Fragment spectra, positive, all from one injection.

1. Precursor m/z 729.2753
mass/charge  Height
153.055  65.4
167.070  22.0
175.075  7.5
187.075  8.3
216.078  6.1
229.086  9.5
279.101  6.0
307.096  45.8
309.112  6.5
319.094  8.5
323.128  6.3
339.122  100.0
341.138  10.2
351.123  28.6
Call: Ion formula C37H45O15+; adduct and structure open. RT 285 s.
Peak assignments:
  351.123: C21H19O5+
  341.138: C20H21O5+
  339.122: C20H19O5+
  323.128: C20H19O4+
  309.112: C19H17O4+
  307.096: C19H15O4+
  279.101: C18H15O3+
  229.086: C14H13O3+
  187.075: C12H11O2+
  175.075: C11H11O2+
  167.070: C9H11O3+
  153.055: C8H9O3+

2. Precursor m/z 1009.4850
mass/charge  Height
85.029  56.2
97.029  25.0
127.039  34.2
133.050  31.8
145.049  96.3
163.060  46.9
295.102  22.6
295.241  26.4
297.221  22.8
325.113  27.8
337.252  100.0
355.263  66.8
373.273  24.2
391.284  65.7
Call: Ion formula C47H77O23+; adduct and structure open. RT 285 s.
Peak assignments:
  391.284: C24H39O4+
  373.273: C24H37O3+
  355.263: C24H35O2+
  337.252: C24H33O+
  325.113: C12H21O10+
  297.221: C21H29O+
  295.241: C22H31+
  295.102: C11H19O9+
  163.060: C6H11O5+
  133.050: C5H9O4+
  97.029: C5H5O2+
  85.029: C4H5O2+

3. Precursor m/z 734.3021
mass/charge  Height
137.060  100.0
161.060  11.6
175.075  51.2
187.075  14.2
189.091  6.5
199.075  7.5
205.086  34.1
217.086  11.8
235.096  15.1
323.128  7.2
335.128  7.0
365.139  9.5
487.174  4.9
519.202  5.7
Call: Likely formula C36H44O15 ([M+NH4]+, ion C36H48NO15+). RT 283 s.
Peak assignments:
  365.139: C22H21O5+
  335.128: C21H19O4+
  323.128: C20H19O4+
  217.086: C13H13O3+
  205.086: C12H13O3+
  199.075: C13H11O2+
  189.091: C12H13O2+
  187.075: C12H11O2+
  175.075: C11H11O2+
  161.060: C10H9O2+
  137.060: C8H9O2+

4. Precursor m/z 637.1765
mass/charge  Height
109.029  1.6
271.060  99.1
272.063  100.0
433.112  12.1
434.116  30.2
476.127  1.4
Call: Ion formula C29H33O16+; adduct and structure open. RT 283 s.
Peak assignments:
  433.112: C21H21O10+
  271.060: C15H11O5+
Candidates, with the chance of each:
  Pelargonidin 3-(6''-acetylglucoside)-5-glucoside, CC(=O)OCC1OC(Oc2cc3c(OC4OC(CO)C(O)C(O)C4O)cc(O)cc3[o+]c2-c2ccc(O)cc2)C(O)C(O)C1O as [M]+ 20%
  CC(=O)OCC1OC(Oc2cc(O)cc3[o+]c(-c4ccc(O)cc4)c(OC4OC(CO)C(O)C(O)C4O)cc23)C(O)C(O)C1O as [M]+ 15%
  CC(=O)OCC1OC(OC2C(Oc3cc(O)c4c(=O)cc(-c5ccc(O)cc5)oc4c3)OC(CO)C(O)C2O)C(O)C(O)C1O as [M+H]+ 9%
  something else 56%

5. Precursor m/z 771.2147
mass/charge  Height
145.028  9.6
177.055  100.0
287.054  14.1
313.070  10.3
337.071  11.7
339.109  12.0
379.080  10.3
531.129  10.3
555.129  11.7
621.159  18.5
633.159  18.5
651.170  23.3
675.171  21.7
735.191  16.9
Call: Ion formula C37H39O18+; adduct and structure open. RT 278 s.
Peak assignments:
  735.191: C37H35O16+ (loss of 2 H2O)
  675.171: C35H31O14+ (loss of C2H8O4)
  651.170: C33H31O14+
  633.159: C33H29O13+
  621.159: C32H29O13+
  531.129: C29H23O10+
  379.080: C21H15O7+
  339.109: C16H19O8+
  337.071: C19H13O6+
  313.070: C17H13O6+
  287.054: C15H11O6+
  177.055: C10H9O3+
  145.028: C9H5O2+

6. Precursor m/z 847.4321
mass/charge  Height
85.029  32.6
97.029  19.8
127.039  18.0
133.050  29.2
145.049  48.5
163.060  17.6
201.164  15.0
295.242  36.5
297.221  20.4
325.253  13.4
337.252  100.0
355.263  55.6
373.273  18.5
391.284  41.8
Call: Likely formula C41H66O18 ([M+H]+, ion C41H67O18+). RT 285 s.
Peak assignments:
  391.284: C24H39O4+
  373.273: C24H37O3+
  355.263: C24H35O2+
  337.252: C24H33O+
  325.253: C23H33O+
  297.221: C21H29O+
  295.242: C22H31+
  163.060: C6H11O5+
  133.050: C5H9O4+
  97.029: C5H5O2+
  85.029: C4H5O2+

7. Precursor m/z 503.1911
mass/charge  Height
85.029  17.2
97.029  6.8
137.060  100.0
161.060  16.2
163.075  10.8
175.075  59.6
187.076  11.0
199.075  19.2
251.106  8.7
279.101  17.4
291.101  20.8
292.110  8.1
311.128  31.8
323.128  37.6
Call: Ion formula C26H31O10+; adduct and structure open. RT 283 s.
Peak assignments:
  323.128: C20H19O4+
  311.128: C19H19O4+
  291.101: C19H15O3+
  279.101: C18H15O3+
  251.106: C17H15O2+
  199.075: C13H11O2+
  187.076: C12H11O2+
  175.075: C11H11O2+
  163.075: C10H11O2+
  161.060: C10H9O2+
  137.060: C8H9O2+
  97.029: C5H5O2+
  85.029: C4H5O2+

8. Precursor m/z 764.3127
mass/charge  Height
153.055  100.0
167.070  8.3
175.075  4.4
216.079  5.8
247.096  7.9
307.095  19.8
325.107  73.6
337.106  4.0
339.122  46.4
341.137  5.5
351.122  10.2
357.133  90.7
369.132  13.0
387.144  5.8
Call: Likely formula C37H46O16 ([M+NH4]+, ion C37H50NO16+). RT 282 s.
Peak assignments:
  387.144: C21H23O7+
  369.132: C21H21O6+
  357.133: C20H21O6+
  351.122: C21H19O5+
  339.122: C20H19O5+
  337.106: C20H17O5+
  325.107: C19H17O5+
  307.095: C19H15O4+
  247.096: C14H15O4+
  175.075: C11H11O2+
  167.070: C9H11O3+
  153.055: C8H9O3+
Candidates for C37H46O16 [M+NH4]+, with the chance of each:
  COc1cc(C(O)C(CO)Oc2c(OC)cc(C3Oc4c(OC)cc(C=CCO)cc4C3COC3OC(CO)C(O)C(O)C3O)cc2OC)ccc1O 12%
  COc1cc(C(O)C(CO)Oc2c(OC)cc(C3Oc4c(OC)cc(C=CCO)cc4C3CO)cc2OC)ccc1OC1OC(CO)C(O)C(O)C1O (in silico) 3%
  something else 85%

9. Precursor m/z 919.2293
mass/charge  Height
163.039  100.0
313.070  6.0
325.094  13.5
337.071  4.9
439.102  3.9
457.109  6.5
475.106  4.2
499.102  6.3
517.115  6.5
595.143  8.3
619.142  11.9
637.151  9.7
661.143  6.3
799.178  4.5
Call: Likely formula C45H42O21 ([M+H]+, ion C45H43O21+). Class: Flavonoids. RT 277 s.
Peak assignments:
  619.142: C32H27O13+
  595.143: C30H27O13+
  517.115: C28H21O10+
  499.102: C28H19O9+
  457.109: C30H17O5+
  337.071: C19H13O6+
  313.070: C17H13O6+
  163.039: C9H7O3+

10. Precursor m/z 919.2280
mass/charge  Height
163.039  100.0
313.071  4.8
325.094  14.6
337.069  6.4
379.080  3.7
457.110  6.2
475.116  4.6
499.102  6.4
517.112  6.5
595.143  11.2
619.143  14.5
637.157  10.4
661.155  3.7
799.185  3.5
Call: Likely formula C45H42O21 ([M+H]+, ion C45H43O21+). RT 278 s.
Peak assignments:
  637.157: C32H29O14+
  619.143: C32H27O13+
  595.143: C30H27O13+
  517.112: C28H21O10+
  499.102: C28H19O9+
  313.071: C17H13O6+
  163.039: C9H7O3+

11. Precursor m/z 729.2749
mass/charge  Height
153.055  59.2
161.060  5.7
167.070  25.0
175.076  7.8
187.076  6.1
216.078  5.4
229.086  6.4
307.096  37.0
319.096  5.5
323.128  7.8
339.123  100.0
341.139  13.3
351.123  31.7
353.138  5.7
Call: Ion formula C37H45O15+; adduct and structure open. RT 281 s.
Peak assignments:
  353.138: C21H21O5+
  351.123: C21H19O5+
  341.139: C20H21O5+
  339.123: C20H19O5+
  323.128: C20H19O4+
  319.096: C20H15O4+
  307.096: C19H15O4+
  229.086: C14H13O3+
  187.076: C12H11O2+
  175.076: C11H11O2+
  167.070: C9H11O3+
  161.060: C10H9O2+
  153.055: C8H9O3+

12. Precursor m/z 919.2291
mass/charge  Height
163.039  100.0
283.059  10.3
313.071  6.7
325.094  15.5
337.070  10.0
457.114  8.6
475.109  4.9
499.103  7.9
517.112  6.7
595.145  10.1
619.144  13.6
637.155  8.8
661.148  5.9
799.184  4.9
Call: Likely formula C45H42O21 ([M+H]+, ion C45H43O21+). Class: Flavonoids. RT 283 s.
Peak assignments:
  637.155: C32H29O14+
  619.144: C32H27O13+
  595.145: C30H27O13+
  517.112: C28H21O10+
  499.103: C28H19O9+
  475.109: C19H23O14+
  457.114: C23H21O10+
  337.070: C19H13O6+
  313.071: C17H13O6+
  283.059: C16H11O5+
  163.039: C9H7O3+

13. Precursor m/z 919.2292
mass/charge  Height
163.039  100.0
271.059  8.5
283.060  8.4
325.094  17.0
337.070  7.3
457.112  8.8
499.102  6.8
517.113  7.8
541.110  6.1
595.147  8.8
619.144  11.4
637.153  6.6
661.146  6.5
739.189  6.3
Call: Likely formula C45H42O21 ([M+H]+, ion C45H43O21+). RT 284 s.
Peak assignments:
  739.189: C36H35O17+
  637.153: C32H29O14+
  619.144: C32H27O13+
  595.147: C30H27O13+
  517.113: C28H21O10+
  499.102: C28H19O9+
  457.112: C23H21O10+
  337.070: C19H13O6+
  283.060: C16H11O5+
  271.059: C15H11O5+
  163.039: C9H7O3+

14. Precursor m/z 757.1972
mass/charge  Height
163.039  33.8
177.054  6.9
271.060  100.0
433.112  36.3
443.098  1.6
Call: Ion formula C36H37O18+; adduct and structure open. RT 284 s.
Peak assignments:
  433.112: C21H21O10+
  271.060: C15H11O5+
  177.054: C10H9O3+
  163.039: C9H7O3+

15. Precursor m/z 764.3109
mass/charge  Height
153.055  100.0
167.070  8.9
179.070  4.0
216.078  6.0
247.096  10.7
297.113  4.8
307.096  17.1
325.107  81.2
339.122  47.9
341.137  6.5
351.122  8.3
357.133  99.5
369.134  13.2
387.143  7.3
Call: Likely formula C37H46O16 ([M+NH4]+, ion C37H50NO16+). RT 280 s.
Peak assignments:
  387.143: C21H23O7+
  369.134: C21H21O6+
  357.133: C20H21O6+
  351.122: C21H19O5+
  341.137: C20H21O5+
  339.122: C20H19O5+
  325.107: C19H17O5+
  307.096: C19H15O4+
  297.113: C18H17O4+
  247.096: C14H15O4+
  179.070: C10H11O3+
  167.070: C9H11O3+
  153.055: C8H9O3+
Candidates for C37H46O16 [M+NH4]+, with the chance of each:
  COc1cc(C(O)C(CO)Oc2c(OC)cc(C3Oc4c(OC)cc(C=CCO)cc4C3COC3OC(CO)C(O)C(O)C3O)cc2OC)ccc1O 13%
  COc1cc(C(O)C(CO)Oc2c(OC)cc(C3Oc4c(OC)cc(C=CCO)cc4C3CO)cc2OC)ccc1OC1OC(CO)C(O)C(O)C1O (in silico) 3%
  something else 84%

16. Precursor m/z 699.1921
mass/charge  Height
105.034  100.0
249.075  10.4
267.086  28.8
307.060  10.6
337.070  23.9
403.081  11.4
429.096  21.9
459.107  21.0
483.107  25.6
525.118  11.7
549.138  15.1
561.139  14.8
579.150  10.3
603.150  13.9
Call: Likely formula C34H34O16 ([M+H]+, ion C34H35O16+). RT 282 s.
Peak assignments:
  603.150: C32H27O12+ (loss of C2H8O4)
  579.150: C30H27O12+
  561.139: C30H25O11+
  549.138: C29H25O11+
  459.107: C26H19O8+
  429.096: C25H17O7+
  403.081: C23H15O7+
  337.070: C19H13O6+
  307.060: C18H11O5+
  267.086: C13H15O6+
  249.075: C13H13O5+
  105.034: C7H5O+
Candidates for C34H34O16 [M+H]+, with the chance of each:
  O=C(OC1C(c2c(O)c(C3OC(CO)C(O)C(O)C3O)c(O)c3c(=O)cc(-c4ccc(O)cc4)oc23)OC(CO)C(O)C1O)c1ccccc1 (in silico) 7%
  O=C(OC1C(c2c(O)c(C3OC(CO)C(O)C(O)C3O)c3oc(-c4ccc(O)cc4)cc(=O)c3c2O)OC(CO)C(O)C1O)c1ccccc1 (in silico) 4%
  something else 89%

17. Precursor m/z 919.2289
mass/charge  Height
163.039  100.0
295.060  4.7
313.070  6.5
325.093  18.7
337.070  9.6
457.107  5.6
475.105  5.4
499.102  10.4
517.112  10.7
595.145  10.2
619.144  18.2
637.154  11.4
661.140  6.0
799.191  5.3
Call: Likely formula C45H42O21 ([M+H]+, ion C45H43O21+). Class: Flavonoids. RT 282 s.
Peak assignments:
  799.191: C41H35O17+
  661.140: C30H29O17+
  637.154: C32H29O14+
  619.144: C32H27O13+
  595.145: C30H27O13+
  517.112: C28H21O10+
  499.102: C28H19O9+
  475.105: C26H19O9+
  457.107: C30H17O5+
  337.070: C19H13O6+
  325.093: C15H17O8+
  313.070: C17H13O6+
  295.060: C17H11O5+
  163.039: C9H7O3+

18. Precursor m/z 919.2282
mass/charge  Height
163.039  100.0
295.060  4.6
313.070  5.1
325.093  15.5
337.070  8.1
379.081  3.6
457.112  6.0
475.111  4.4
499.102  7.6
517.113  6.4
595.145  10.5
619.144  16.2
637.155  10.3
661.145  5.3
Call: Likely formula C45H42O21 ([M+H]+, ion C45H43O21+). RT 281 s.
Peak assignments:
  637.155: C32H29O14+
  619.144: C32H27O13+
  595.145: C30H27O13+
  517.113: C28H21O10+
  499.102: C28H19O9+
  457.112: C23H21O10+
  337.070: C19H13O6+
  325.093: C15H17O8+
  313.070: C17H13O6+
  295.060: C17H11O5+
  163.039: C9H7O3+

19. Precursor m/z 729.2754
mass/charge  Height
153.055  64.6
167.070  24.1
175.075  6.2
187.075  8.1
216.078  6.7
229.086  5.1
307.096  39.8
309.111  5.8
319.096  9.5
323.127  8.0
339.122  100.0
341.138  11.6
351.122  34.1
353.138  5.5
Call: Ion formula C37H45O15+; adduct and structure open. RT 282 s.
Peak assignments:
  353.138: C21H21O5+
  351.122: C21H19O5+
  341.138: C20H21O5+
  339.122: C20H19O5+
  323.127: C20H19O4+
  319.096: C20H15O4+
  307.096: C19H15O4+
  229.086: C14H13O3+
  187.075: C12H11O2+
  175.075: C11H11O2+
  167.070: C9H11O3+
  153.055: C8H9O3+

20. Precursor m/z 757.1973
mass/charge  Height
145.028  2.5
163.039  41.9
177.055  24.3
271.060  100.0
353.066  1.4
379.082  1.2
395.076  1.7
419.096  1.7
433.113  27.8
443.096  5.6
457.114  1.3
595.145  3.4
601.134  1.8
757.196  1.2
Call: Ion formula C36H37O18+; adduct and structure open. RT 283 s.
Peak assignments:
  757.196: C36H37O18+ precursor
  443.096: C22H19O10+
  433.113: C21H21O10+
  271.060: C15H11O5+
  177.055: C10H9O3+
  163.039: C9H7O3+

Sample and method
Organism or sample type: Thalictrum dioicum
Acquired on: Orbitrap Fusion
Setting: botanical garden, adult live plants
Material: leaf
Study: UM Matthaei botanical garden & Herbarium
